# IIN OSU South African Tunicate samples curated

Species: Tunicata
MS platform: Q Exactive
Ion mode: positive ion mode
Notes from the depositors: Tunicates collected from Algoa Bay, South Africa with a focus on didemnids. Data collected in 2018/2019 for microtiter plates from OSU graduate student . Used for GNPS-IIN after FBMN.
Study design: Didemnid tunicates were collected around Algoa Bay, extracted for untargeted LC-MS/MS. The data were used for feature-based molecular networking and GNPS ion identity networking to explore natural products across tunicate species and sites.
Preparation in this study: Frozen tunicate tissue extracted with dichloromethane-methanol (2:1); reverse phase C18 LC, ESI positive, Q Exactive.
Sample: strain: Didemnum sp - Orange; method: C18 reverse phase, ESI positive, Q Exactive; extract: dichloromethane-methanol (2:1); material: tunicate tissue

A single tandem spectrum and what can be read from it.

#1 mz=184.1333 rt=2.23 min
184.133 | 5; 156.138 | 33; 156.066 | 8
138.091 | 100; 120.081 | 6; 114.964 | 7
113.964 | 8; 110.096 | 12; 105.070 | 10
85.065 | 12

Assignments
1 (184.1333): Ion C10H18NO2+, likely [M+H]+ of C10H17NO2; structure open.
Assigned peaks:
184.133 C10H18NO2+ (precursor)
156.138 C9H18NO+ loss of CO
138.091 C8H12NO+ loss of C2H6O
120.081 C8H10N+ loss of C2H8O2
110.096 C7H12N+ loss of C3H6O2
105.070 C8H9+ loss of C2H9NO2
85.065 C5H9O+ loss of C5H9NO
